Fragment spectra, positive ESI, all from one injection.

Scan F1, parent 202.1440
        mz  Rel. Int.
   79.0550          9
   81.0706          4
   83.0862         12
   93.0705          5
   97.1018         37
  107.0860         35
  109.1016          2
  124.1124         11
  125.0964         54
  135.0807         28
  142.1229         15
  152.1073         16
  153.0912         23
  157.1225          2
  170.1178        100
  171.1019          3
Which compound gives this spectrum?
Composition C10H20NO3+; not identified further. Confidence 1.00. Retention 3.8 min.
Peak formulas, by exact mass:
170.1178 C9H16NO2+ (loss of CH4O)
153.0912 C9H13O2+ (loss of CH7NO)
152.1073 C9H14NO+ (loss of CH6O2)
142.1229 C8H16NO+ (loss of C2H4O2)
135.0807 C9H11O+ (loss of CH9NO2)
125.0964 C8H13O+ (loss of C2H7NO2)
124.1124 C8H14N+ (loss of C2H6O3)
107.0860 C8H11+ (loss of C2H9NO3)
97.1018 C7H13+
93.0705 C7H9+
83.0862 C6H11+
79.0550 C6H7+

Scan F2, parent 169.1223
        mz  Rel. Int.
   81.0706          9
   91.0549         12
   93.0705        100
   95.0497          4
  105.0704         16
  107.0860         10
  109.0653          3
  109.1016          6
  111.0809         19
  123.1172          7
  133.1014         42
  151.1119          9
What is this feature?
C10H17O2+; most likely C10H16O2 as [M+H]+. No structure assigned. Confidence 0.85. Retention 4.0 min.
Peak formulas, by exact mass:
151.1119 C10H15O+ (loss of H2O)
133.1014 C10H13+ (loss of 2 H2O)
123.1172 C9H15+ (loss of CH2O2)
111.0809 C7H11O+ (loss of C3H6O)
109.1016 C8H13+ (loss of C2H4O2)
107.0860 C8H11+ (loss of C2H6O2)
105.0704 C8H9+ (loss of C2H8O2)
95.0497 C6H7O+ (loss of C4H10O)
93.0705 C7H9+ (loss of C3H8O2)
91.0549 C7H7+ (loss of C3H10O2)
81.0706 C6H9+ (loss of C4H8O2)

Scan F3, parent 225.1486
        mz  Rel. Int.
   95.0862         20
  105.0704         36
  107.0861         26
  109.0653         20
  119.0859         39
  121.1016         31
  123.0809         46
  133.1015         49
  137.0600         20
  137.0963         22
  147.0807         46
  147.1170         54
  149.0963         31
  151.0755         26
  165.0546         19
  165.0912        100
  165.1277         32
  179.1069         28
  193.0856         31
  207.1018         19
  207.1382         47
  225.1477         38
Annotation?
Composition C13H21O3+; not identified further. Confidence 1.00. Retention 3.9 min.
Peak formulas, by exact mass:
225.1477 C13H21O3+ (precursor)
207.1382 C13H19O2+ (loss of H2O)
179.1069 C11H15O2+ (loss of C2H6O)
165.1277 C11H17O+ (loss of C2H4O2)
165.0912 C10H13O2+ (loss of C3H8O)
151.0755 C9H11O2+ (loss of C4H10O)
149.0963 C10H13O+ (loss of C3H8O2)
147.1170 C11H15+ (loss of C2H6O3)
147.0807 C10H11O+ (loss of C3H10O2)
137.0963 C9H13O+ (loss of C4H8O2)
137.0600 C8H9O2+ (loss of C5H12O)
133.1015 C10H13+ (loss of C3H8O3)
123.0809 C8H11O+
121.1016 C9H13+
119.0859 C9H11+
109.0653 C7H9O+
107.0861 C8H11+
105.0704 C8H9+
95.0862 C7H11+

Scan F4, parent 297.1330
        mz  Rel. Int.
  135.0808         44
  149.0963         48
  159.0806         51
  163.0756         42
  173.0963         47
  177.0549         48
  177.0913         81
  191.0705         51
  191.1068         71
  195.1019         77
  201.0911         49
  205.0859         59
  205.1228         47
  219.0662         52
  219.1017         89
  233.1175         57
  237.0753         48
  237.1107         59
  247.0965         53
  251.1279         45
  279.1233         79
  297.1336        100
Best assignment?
Composition C15H21O6+; not identified further. Confidence 0.99. Retention 3.7 min.
Peak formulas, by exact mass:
297.1336 C15H21O6+ (precursor)
279.1233 C15H19O5+ (loss of H2O)
251.1279 C14H19O4+ (loss of CH2O2)
233.1175 C14H17O3+ (loss of CH2O2 + H2O)
219.1017 C13H15O3+ (loss of C2H6O3)
219.0662 C12H11O4+ (loss of C3H10O2)
205.1228 C13H17O2+ (loss of C2H4O4)
205.0859 C12H13O3+ (loss of C3H8O3)
201.0911 C13H13O2+ (loss of C2H8O4)
195.1019 C11H15O3+
191.1068 C12H15O2+
191.0705 C11H11O3+
177.0913 C11H13O2+
177.0549 C10H9O3+
173.0963 C12H13O+
163.0756 C10H11O2+
159.0806 C11H11O+
149.0963 C10H13O+
135.0808 C9H11O+

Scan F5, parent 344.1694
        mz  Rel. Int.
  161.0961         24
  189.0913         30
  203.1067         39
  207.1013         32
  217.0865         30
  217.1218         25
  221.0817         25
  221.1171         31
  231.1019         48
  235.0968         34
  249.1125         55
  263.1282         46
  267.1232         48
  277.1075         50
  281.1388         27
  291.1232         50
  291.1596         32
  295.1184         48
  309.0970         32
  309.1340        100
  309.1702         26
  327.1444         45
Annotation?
C16H26NO7+; most likely C16H22O7 as [M+NH4]+. No structure assigned. Confidence 0.98. Retention 3.7 min.
Peak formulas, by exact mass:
327.1444 C16H23O7+ (loss of NH3)
309.1340 C16H21O6+ (loss of H2O + NH3)
295.1184 C15H19O6+ (loss of CH7NO)
291.1232 C16H19O5+ (loss of 2 H2O + NH3)
281.1388 C15H21O5+ (loss of CH5NO2)
277.1075 C15H17O5+ (loss of CH9NO2)
267.1232 C14H19O5+ (loss of C2H7NO2)
263.1282 C15H19O4+ (loss of CH7NO3)
249.1125 C14H17O4+ (loss of C2H9NO3)
235.0968 C13H15O4+
231.1019 C14H15O3+
217.0865 C13H13O3+
203.1067 C13H15O2+
189.0913 C12H13O2+
161.0961 C11H13O+

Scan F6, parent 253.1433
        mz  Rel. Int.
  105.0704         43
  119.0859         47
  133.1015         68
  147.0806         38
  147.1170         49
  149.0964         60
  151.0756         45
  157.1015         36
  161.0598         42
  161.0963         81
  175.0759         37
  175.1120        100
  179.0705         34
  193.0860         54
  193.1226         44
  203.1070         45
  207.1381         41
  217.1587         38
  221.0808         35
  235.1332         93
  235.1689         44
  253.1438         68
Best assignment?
Composition C14H21O4+; not identified further. Confidence 1.00. Retention 3.9 min.
Peak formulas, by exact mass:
253.1438 C14H21O4+ (precursor)
235.1332 C14H19O3+ (loss of H2O)
207.1381 C13H19O2+ (loss of CH2O2)
203.1070 C13H15O2+ (loss of CH6O2)
193.1226 C12H17O2+ (loss of C2H4O2)
193.0860 C11H13O3+ (loss of C3H8O)
179.0705 C10H11O3+ (loss of C4H10O)
175.1120 C12H15O+ (loss of C2H6O3)
175.0759 C11H11O2+ (loss of C3H10O2)
161.0963 C11H13O+ (loss of C3H8O3)
157.1015 C12H13+ (loss of C2H8O4)
151.0756 C9H11O2+
149.0964 C10H13O+
147.1170 C11H15+
147.0806 C10H11O+
133.1015 C10H13+
119.0859 C9H11+
105.0704 C8H9+

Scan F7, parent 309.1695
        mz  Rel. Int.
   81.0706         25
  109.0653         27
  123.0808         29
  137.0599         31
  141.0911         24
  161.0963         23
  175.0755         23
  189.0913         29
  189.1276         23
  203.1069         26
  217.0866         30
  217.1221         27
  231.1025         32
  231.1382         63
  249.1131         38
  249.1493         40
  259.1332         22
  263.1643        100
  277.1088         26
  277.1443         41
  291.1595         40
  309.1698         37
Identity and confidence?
Best ion formula, uncertain: C17H25O5+. Confidence 0.79. Retention 4.0 min.
Peak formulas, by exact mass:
309.1698 C17H25O5+ (precursor)
291.1595 C17H23O4+ (loss of H2O)
277.1443 C16H21O4+ (loss of CH4O)
263.1643 C16H23O3+ (loss of CH2O2)
259.1332 C16H19O3+ (loss of CH6O2)
249.1493 C15H21O3+ (loss of C2H4O2)
249.1131 C14H17O4+ (loss of C3H8O)
231.1382 C15H19O2+ (loss of C2H6O3)
231.1025 C14H15O3+ (loss of C3H10O2)
203.1069 C13H15O2+
189.1276 C13H17O+
189.0913 C12H13O2+
175.0755 C11H11O2+
161.0963 C11H13O+
141.0911 C8H13O2+
137.0599 C8H9O2+
123.0808 C8H11O+
109.0653 C7H9O+
81.0706 C6H9+

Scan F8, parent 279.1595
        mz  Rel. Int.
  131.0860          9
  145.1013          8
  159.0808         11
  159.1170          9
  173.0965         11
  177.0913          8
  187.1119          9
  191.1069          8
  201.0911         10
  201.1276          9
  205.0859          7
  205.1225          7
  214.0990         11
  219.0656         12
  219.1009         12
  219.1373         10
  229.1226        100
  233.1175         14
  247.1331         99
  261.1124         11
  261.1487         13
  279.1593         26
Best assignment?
Composition C16H23O4+; not identified further. Confidence 1.00. Retention 3.9 min.
Peak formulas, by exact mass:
279.1593 C16H23O4+ (precursor)
261.1487 C16H21O3+ (loss of H2O)
247.1331 C15H19O3+ (loss of CH4O)
233.1175 C14H17O3+ (loss of C2H6O)
229.1226 C15H17O2+ (loss of CH6O2)
214.0990 C14H14O2+•
205.1225 C13H17O2+ (loss of C3H6O2)
205.0859 C12H13O3+ (loss of C4H10O)
201.1276 C14H17O+ (loss of C2H6O3)
201.0911 C13H13O2+ (loss of C3H10O2)
191.1069 C12H15O2+ (loss of C4H8O2)
187.1119 C13H15O+ (loss of C3H8O3)
177.0913 C11H13O2+
173.0965 C12H13O+
159.1170 C12H15+
159.0808 C11H11O+
145.1013 C11H13+
131.0860 C10H11+

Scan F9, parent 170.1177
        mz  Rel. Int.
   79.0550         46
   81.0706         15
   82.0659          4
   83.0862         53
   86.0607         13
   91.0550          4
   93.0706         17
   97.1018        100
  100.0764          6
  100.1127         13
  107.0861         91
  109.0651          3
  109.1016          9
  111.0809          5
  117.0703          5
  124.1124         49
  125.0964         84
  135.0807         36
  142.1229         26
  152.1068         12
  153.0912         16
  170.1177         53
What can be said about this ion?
Composition C9H16NO2+; not identified further. May be an in-source fragment. Confidence 1.00. Retention 3.8 min.
Peak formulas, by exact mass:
170.1177 C9H16NO2+ (precursor)
153.0912 C9H13O2+ (loss of NH3)
152.1068 C9H14NO+ (loss of H2O)
142.1229 C8H16NO+ (loss of CO)
135.0807 C9H11O+ (loss of H2O + NH3)
125.0964 C8H13O+ (loss of CH3NO)
124.1124 C8H14N+ (loss of CH2O2)
117.0703 C9H9+ (loss of 2 H2O + NH3)
111.0809 C7H11O+ (loss of C2H5NO)
109.1016 C8H13+ (loss of CH3NO2)
107.0861 C8H11+ (loss of CH5NO2)
100.1127 C6H14N+ (loss of C3H2O2)
100.0764 C5H10NO+ (loss of C4H6O)
97.1018 C7H13+ (loss of C2H3NO2)
93.0706 C7H9+ (loss of C2H7NO2)
86.0607 C4H8NO+ (loss of C5H8O)
83.0862 C6H11+ (loss of C3H5NO2)
81.0706 C6H9+ (loss of C3H7NO2)
79.0550 C6H7+ (loss of C3H9NO2)

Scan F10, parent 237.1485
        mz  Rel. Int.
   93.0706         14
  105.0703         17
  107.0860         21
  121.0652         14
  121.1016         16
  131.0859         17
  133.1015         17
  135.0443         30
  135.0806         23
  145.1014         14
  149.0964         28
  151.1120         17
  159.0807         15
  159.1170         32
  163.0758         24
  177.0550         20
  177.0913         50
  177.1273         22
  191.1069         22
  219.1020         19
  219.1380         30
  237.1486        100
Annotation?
Composition C14H21O3+; not identified further. Confidence 1.00. Retention 4.0 min.
Peak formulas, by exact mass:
237.1486 C14H21O3+ (precursor)
191.1069 C12H15O2+ (loss of C2H6O)
177.1273 C12H17O+ (loss of C2H4O2)
177.0913 C11H13O2+ (loss of C3H8O)
163.0758 C10H11O2+ (loss of C4H10O)
159.1170 C12H15+ (loss of C2H6O3)
159.0807 C11H11O+ (loss of C3H10O2)
151.1120 C10H15O+ (loss of C4H6O2)
149.0964 C10H13O+ (loss of C4H8O2)
145.1014 C11H13+ (loss of C3H8O3)
135.0806 C9H11O+
135.0443 C8H7O2+
133.1015 C10H13+
131.0859 C10H11+
121.1016 C9H13+
121.0652 C8H9O+
107.0860 C8H11+
105.0703 C8H9+
93.0706 C7H9+

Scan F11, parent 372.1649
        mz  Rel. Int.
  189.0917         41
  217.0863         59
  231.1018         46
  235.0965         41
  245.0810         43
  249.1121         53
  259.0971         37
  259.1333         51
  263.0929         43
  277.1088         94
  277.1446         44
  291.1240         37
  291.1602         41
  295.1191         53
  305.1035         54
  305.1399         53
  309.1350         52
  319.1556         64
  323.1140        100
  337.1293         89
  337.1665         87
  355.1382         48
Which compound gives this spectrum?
C17H26NO8+; most likely C17H22O8 as [M+NH4]+. No structure assigned. Confidence 0.95. Retention 4.0 min.
Peak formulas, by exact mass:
337.1293 C17H21O7+ (loss of H2O + NH3)
323.1140 C16H19O7+ (loss of CH7NO)
309.1350 C16H21O6+ (loss of CH5NO2)
305.1035 C16H17O6+ (loss of CH9NO2)
295.1191 C15H19O6+ (loss of C2H7NO2)
291.1240 C16H19O5+ (loss of CH7NO3)
277.1446 C16H21O4+ (loss of CH5NO4)
277.1088 C15H17O5+ (loss of C2H9NO3)
263.0929 C14H15O5+
259.1333 C16H19O3+
259.0971 C15H15O4+
245.0810 C14H13O4+
231.1018 C14H15O3+
189.0917 C12H13O2+

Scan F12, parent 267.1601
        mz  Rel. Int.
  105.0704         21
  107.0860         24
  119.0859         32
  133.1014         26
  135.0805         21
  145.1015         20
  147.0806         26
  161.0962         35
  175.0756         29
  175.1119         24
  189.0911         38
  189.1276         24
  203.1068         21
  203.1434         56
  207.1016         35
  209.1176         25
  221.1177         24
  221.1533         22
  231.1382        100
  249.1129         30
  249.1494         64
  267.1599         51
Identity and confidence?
Composition C15H23O4+; not identified further. Likely class: Prenol lipids. Confidence 1.00. Retention 3.7 min.
Peak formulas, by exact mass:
267.1599 C15H23O4+ (precursor)
249.1494 C15H21O3+ (loss of H2O)
231.1382 C15H19O2+ (loss of 2 H2O)
221.1177 C13H17O3+ (loss of C2H6O)
209.1176 C12H17O3+ (loss of C3H6O)
207.1016 C12H15O3+ (loss of C3H8O)
203.1434 C14H19O+ (loss of CH2O2 + H2O)
203.1068 C13H15O2+ (loss of C2H8O2)
189.1276 C13H17O+ (loss of C2H6O3)
189.0911 C12H13O2+ (loss of C3H10O2)
175.1119 C12H15O+ (loss of C3H8O3)
161.0962 C11H13O+
147.0806 C10H11O+
145.1015 C11H13+
135.0805 C9H11O+
133.1014 C10H13+
119.0859 C9H11+
107.0860 C8H11+
105.0704 C8H9+

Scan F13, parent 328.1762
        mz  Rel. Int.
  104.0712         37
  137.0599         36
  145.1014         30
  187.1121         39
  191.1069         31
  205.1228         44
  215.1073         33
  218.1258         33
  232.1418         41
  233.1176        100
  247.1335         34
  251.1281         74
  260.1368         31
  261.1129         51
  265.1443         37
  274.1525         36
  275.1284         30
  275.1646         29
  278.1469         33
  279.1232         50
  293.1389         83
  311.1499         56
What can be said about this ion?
Composition C16H26NO6+; not identified further. Confidence 1.00. Retention 4.1 min.
Peak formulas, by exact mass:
311.1499 C16H23O6+ (loss of NH3)
293.1389 C16H21O5+ (loss of H2O + NH3)
279.1232 C15H19O5+ (loss of CH7NO)
275.1284 C16H19O4+ (loss of 2 H2O + NH3)
265.1443 C15H21O4+ (loss of CH5NO2)
261.1129 C15H17O4+ (loss of CH9NO2)
251.1281 C14H19O4+ (loss of C2H7NO2)
247.1335 C15H19O3+ (loss of CH7NO3)
233.1176 C14H17O3+ (loss of C2H9NO3)
215.1073 C14H15O2+
205.1228 C13H17O2+
191.1069 C12H15O2+
187.1121 C13H15O+
145.1014 C11H13+
137.0599 C8H9O2+

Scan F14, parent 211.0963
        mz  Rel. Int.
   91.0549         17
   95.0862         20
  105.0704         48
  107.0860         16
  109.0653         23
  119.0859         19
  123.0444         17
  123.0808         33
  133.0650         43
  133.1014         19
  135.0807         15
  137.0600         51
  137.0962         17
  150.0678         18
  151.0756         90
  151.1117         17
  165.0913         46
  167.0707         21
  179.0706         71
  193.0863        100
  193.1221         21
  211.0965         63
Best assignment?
Composition C11H15O4+; not identified further. Confidence 1.00. Retention 3.7 min.
Peak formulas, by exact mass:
211.0965 C11H15O4+ (precursor)
193.0863 C11H13O3+ (loss of H2O)
179.0706 C10H11O3+ (loss of CH4O)
167.0707 C9H11O3+ (loss of C2H4O)
165.0913 C10H13O2+ (loss of CH2O2)
151.0756 C9H11O2+ (loss of C2H4O2)
150.0678 C9H10O2+•
137.0962 C9H13O+ (loss of C2H2O3)
137.0600 C8H9O2+ (loss of C3H6O2)
135.0807 C9H11O+ (loss of C2H4O3)
133.1014 C10H13+ (loss of CH2O4)
133.0650 C9H9O+ (loss of C2H6O3)
123.0808 C8H11O+ (loss of C3H4O3)
123.0444 C7H7O2+ (loss of C4H8O2)
119.0859 C9H11+ (loss of C2H4O4)
109.0653 C7H9O+
107.0860 C8H11+
105.0704 C8H9+
95.0862 C7H11+
91.0549 C7H7+

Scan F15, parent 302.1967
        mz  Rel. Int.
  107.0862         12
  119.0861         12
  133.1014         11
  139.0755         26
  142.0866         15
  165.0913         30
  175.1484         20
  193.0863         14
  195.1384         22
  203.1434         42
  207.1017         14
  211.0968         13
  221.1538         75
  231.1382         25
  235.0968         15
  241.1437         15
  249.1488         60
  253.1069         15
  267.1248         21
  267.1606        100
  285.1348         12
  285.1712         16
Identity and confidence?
C15H28NO5+; most likely C15H24O5 as [M+NH4]+. No structure assigned. Confidence 0.96. Retention 3.9 min.
Peak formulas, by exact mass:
285.1712 C15H25O5+ (loss of NH3)
267.1606 C15H23O4+ (loss of H2O + NH3)
249.1488 C15H21O3+ (loss of 2 H2O + NH3)
241.1437 C13H21O4+ (loss of C2H7NO)
231.1382 C15H19O2+ (loss of H9NO3)
221.1538 C14H21O2+ (loss of CH7NO3)
207.1017 C12H15O3+ (loss of C3H13NO2)
203.1434 C14H19O+ (loss of CH9NO4)
195.1384 C12H19O2+
175.1484 C13H19+
165.0913 C10H13O2+
139.0755 C8H11O2+
133.1014 C10H13+
119.0861 C9H11+
107.0862 C8H11+

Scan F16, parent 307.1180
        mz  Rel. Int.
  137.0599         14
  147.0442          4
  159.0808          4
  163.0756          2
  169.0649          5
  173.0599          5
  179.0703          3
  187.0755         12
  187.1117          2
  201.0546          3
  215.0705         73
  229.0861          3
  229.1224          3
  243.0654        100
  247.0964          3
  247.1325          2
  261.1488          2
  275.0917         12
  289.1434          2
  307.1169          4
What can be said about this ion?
Composition C16H19O6+; not identified further. Confidence 0.99. Retention 4.1 min.
Peak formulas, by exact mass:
307.1169 C16H19O6+ (precursor)
275.0917 C15H15O5+ (loss of CH4O)
243.0654 C14H11O4+ (loss of C2H8O2)
215.0705 C13H11O3+ (loss of C3H8O3)
187.0755 C12H11O2+
173.0599 C11H9O2+
169.0649 C12H9O+
147.0442 C9H7O2+
137.0599 C8H9O2+

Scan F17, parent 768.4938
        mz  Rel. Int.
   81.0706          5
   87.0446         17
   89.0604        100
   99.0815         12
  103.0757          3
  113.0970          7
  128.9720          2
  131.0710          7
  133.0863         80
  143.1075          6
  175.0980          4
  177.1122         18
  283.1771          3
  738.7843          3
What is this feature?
C34H74NO17+; most likely C34H70O17 as [M+NH4]+. No structure assigned. Confidence 0.92. Retention 3.7 min.
Peak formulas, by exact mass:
177.1122 C8H17O4+
175.0980 C8H15O4+
143.1075 C8H15O2+
133.0863 C6H13O3+
131.0710 C6H11O3+
113.0970 C7H13O+
99.0815 C6H11O+
89.0604 C4H9O2+
87.0446 C4H7O2+
81.0706 C6H9+
Candidates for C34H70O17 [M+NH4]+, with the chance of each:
CCC(CO)(COCCOCCOCCOCCOCCOCCOCCO)COCCOCCOCCOCCOCCOCCOCCO (in silico): 0.07
CCC(COCCOCCOCCOCCO)(COCCOCCOCCOCCOCCO)COCCOCCOCCOCCOCCO (in silico): 0.04
none of these: 0.89

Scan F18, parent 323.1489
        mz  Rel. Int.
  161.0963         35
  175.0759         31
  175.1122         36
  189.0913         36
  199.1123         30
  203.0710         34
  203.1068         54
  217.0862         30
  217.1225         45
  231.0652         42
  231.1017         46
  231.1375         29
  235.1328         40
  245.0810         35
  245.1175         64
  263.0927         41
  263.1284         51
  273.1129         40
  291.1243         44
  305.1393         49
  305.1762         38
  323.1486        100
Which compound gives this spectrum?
Composition C17H23O6+; not identified further. Confidence 1.00. Retention 4.0 min.
Peak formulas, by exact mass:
323.1486 C17H23O6+ (precursor)
305.1393 C17H21O5+ (loss of H2O)
291.1243 C16H19O5+ (loss of CH4O)
273.1129 C16H17O4+ (loss of CH6O2)
263.1284 C15H19O4+ (loss of C2H4O2)
263.0927 C14H15O5+ (loss of C3H8O)
245.1175 C15H17O3+ (loss of C2H6O3)
245.0810 C14H13O4+ (loss of C3H10O2)
231.1017 C14H15O3+ (loss of C3H8O3)
217.1225 C14H17O2+
217.0862 C13H13O3+
203.1068 C13H15O2+
203.0710 C12H11O3+
199.1123 C14H15O+
189.0913 C12H13O2+
175.1122 C12H15O+
175.0759 C11H11O2+
161.0963 C11H13O+

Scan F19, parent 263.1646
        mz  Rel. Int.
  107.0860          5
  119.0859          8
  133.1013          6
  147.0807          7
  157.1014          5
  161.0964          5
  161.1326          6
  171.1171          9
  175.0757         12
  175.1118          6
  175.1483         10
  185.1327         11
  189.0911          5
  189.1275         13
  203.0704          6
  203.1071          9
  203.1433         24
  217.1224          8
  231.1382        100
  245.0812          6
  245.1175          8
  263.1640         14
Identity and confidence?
Composition C16H23O3+; not identified further. Confidence 1.00. Retention 4.1 min.
Peak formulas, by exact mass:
263.1640 C16H23O3+ (precursor)
231.1382 C15H19O2+ (loss of CH4O)
217.1224 C14H17O2+ (loss of C2H6O)
203.1433 C14H19O+ (loss of C2H4O2)
203.1071 C13H15O2+ (loss of C3H8O)
189.1275 C13H17O+ (loss of C3H6O2)
189.0911 C12H13O2+ (loss of C4H10O)
185.1327 C14H17+ (loss of C2H6O3)
175.1483 C13H19+ (loss of C3H4O3)
175.1118 C12H15O+ (loss of C4H8O2)
175.0757 C11H11O2+ (loss of C5H12O)
171.1171 C13H15+ (loss of C3H8O3)
161.1326 C12H17+
161.0964 C11H13O+
157.1014 C12H13+
147.0807 C10H11O+
133.1013 C10H13+
119.0859 C9H11+
107.0860 C8H11+

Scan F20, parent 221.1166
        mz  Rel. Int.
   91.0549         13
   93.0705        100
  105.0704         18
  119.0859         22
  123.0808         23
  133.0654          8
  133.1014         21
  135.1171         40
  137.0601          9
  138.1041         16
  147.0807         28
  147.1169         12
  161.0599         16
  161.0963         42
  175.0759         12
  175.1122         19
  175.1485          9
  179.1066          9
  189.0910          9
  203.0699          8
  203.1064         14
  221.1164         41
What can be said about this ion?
Composition C13H17O3+; not identified further. Confidence 0.98. Retention 3.7 min.
Peak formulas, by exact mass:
221.1164 C13H17O3+ (precursor)
189.0910 C12H13O2+ (loss of CH4O)
179.1066 C11H15O2+ (loss of C2H2O)
175.1122 C12H15O+ (loss of CH2O2)
175.0759 C11H11O2+ (loss of C2H6O)
161.0963 C11H13O+ (loss of C2H4O2)
161.0599 C10H9O2+ (loss of C3H8O)
147.1169 C11H15+ (loss of C2H2O3)
147.0807 C10H11O+ (loss of C3H6O2)
137.0601 C8H9O2+ (loss of C5H8O)
135.1171 C10H15+ (loss of C3H2O3)
133.1014 C10H13+ (loss of C3H4O3)
133.0654 C9H9O+ (loss of C4H8O2)
123.0808 C8H11O+ (loss of C5H6O2)
119.0859 C9H11+
105.0704 C8H9+
93.0705 C7H9+
91.0549 C7H7+

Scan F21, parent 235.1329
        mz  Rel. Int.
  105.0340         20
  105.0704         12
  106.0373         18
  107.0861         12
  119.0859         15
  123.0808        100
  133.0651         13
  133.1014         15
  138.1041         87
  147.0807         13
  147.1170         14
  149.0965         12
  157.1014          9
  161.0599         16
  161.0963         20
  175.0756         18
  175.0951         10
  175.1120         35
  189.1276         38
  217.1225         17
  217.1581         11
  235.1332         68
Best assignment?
Composition C14H19O3+; not identified further. Confidence 1.00. Retention 4.0 min.
Peak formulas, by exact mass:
235.1332 C14H19O3+ (precursor)
217.1225 C14H17O2+ (loss of H2O)
189.1276 C13H17O+ (loss of CH2O2)
175.1120 C12H15O+ (loss of C2H4O2)
175.0756 C11H11O2+ (loss of C3H8O)
161.0963 C11H13O+ (loss of C3H6O2)
161.0599 C10H9O2+ (loss of C4H10O)
157.1014 C12H13+ (loss of C2H6O3)
149.0965 C10H13O+ (loss of C4H6O2)
147.1170 C11H15+ (loss of C3H4O3)
147.0807 C10H11O+ (loss of C4H8O2)
133.1014 C10H13+
133.0651 C9H9O+
123.0808 C8H11O+
119.0859 C9H11+
107.0861 C8H11+
105.0704 C8H9+
105.0340 C7H5O+

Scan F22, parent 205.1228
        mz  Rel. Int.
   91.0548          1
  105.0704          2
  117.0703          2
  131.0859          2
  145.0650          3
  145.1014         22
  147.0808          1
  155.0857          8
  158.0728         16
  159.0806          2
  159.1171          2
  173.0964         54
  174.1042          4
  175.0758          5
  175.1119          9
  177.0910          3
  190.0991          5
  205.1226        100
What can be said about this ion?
Composition C13H17O2+; not identified further. Confidence 1.00. Retention 3.8 min.
Peak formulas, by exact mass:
205.1226 C13H17O2+ (precursor)
177.0910 C11H13O2+ (loss of C2H4)
175.1119 C12H15O+ (loss of CH2O)
175.0758 C11H11O2+ (loss of C2H6)
173.0964 C12H13O+ (loss of CH4O)
158.0728 C11H10O+•
155.0857 C12H11+ (loss of CH6O2)
145.1014 C11H13+ (loss of C2H4O2)
145.0650 C10H9O+ (loss of C3H8O)
131.0859 C10H11+ (loss of C3H6O2)
117.0703 C9H9+ (loss of C4H8O2)
105.0704 C8H9+

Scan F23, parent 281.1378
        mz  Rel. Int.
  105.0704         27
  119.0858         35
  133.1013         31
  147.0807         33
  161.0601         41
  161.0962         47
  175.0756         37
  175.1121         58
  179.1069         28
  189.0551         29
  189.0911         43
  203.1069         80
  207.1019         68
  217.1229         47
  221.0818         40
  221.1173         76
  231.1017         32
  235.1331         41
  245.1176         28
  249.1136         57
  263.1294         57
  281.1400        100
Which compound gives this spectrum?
Composition C15H21O5+; not identified further. Confidence 1.00. Retention 4.0 min.
Peak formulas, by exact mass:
281.1400 C15H21O5+ (precursor)
263.1294 C15H19O4+ (loss of H2O)
249.1136 C14H17O4+ (loss of CH4O)
245.1176 C15H17O3+ (loss of 2 H2O)
235.1331 C14H19O3+ (loss of CH2O2)
231.1017 C14H15O3+ (loss of CH6O2)
221.1173 C13H17O3+ (loss of C2H4O2)
221.0818 C12H13O4+ (loss of C3H8O)
217.1229 C14H17O2+ (loss of CH2O2 + H2O)
207.1019 C12H15O3+ (loss of C3H6O2)
203.1069 C13H15O2+ (loss of C2H6O3)
189.0911 C12H13O2+ (loss of C3H8O3)
179.1069 C11H15O2+
175.1121 C12H15O+
175.0756 C11H11O2+
161.0962 C11H13O+
161.0601 C10H9O2+
147.0807 C10H11O+
133.1013 C10H13+
119.0858 C9H11+
105.0704 C8H9+

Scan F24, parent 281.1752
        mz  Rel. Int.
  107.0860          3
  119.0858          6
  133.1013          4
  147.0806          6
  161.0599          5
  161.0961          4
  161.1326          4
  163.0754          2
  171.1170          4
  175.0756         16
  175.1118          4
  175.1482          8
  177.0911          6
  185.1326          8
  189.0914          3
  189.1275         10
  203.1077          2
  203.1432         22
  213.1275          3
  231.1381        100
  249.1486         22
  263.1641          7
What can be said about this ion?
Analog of 5,8-Dihydroxy-3,5,8-trimethyl-4a,5,6,7,7a,8,9,9a-octahydroazuleno[6,5-b]furan-2(4H)-one (CC1=C2CC3C(CCC3(C)O)C(C)(O)CC2OC1=O); mass difference +14.0157, +CH2. Ion C16H25O4+, neutral C16H24O4. Likely change: one more CH2 (methylated form or homolog). Treat the relationship as a lead only. Retention 4.1 min.
Peak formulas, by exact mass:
249.1486 C15H21O3+ (loss of CH4O)
231.1381 C15H19O2+ (loss of CH6O2)
213.1275 C15H17O+ (loss of CH8O3)
203.1432 C14H19O+ (loss of C2H6O3)
203.1077 C13H15O2+ (loss of C3H10O2)
189.1275 C13H17O+ (loss of C3H8O3)
185.1326 C14H17+ (loss of C2H8O4)
177.0911 C11H13O2+
175.1482 C13H19+
175.1118 C12H15O+
171.1170 C13H15+
163.0754 C10H11O2+
161.1326 C12H17+
161.0961 C11H13O+
147.0806 C10H11O+
133.1013 C10H13+
119.0858 C9H11+
107.0860 C8H11+

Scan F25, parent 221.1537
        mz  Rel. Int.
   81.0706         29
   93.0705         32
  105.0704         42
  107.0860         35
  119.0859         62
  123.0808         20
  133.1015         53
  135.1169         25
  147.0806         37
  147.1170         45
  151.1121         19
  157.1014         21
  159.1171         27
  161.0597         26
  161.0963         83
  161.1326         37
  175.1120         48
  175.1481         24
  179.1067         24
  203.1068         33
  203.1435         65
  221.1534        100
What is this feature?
Composition C14H21O2+; not identified further. Confidence 0.99. Retention 4.1 min.
Peak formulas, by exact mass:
221.1534 C14H21O2+ (precursor)
203.1435 C14H19O+ (loss of H2O)
179.1067 C11H15O2+ (loss of C3H6)
175.1481 C13H19+ (loss of CH2O2)
175.1120 C12H15O+ (loss of C2H6O)
161.1326 C12H17+ (loss of C2H4O2)
161.0963 C11H13O+ (loss of C3H8O)
159.1171 C12H15+ (loss of C2H6O2)
157.1014 C12H13+ (loss of C2H8O2)
151.1121 C10H15O+ (loss of C4H6O)
147.1170 C11H15+ (loss of C3H6O2)
147.0806 C10H11O+ (loss of C4H10O)
135.1169 C10H15+ (loss of C4H6O2)
133.1015 C10H13+ (loss of C4H8O2)
123.0808 C8H11O+ (loss of C6H10O)
119.0859 C9H11+
107.0860 C8H11+
105.0704 C8H9+
93.0705 C7H9+
81.0706 C6H9+

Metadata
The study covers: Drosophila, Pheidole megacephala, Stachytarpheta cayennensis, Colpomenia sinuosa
Instrument: Q Exactive
Sample metadata: material: seawater dissolved organic matter; method: C18 reverse phase, positive mode, Q Exactive; latitude and longitude as deposited: 21.63 N, 158.05 W; extract: methanol (100%)
Study: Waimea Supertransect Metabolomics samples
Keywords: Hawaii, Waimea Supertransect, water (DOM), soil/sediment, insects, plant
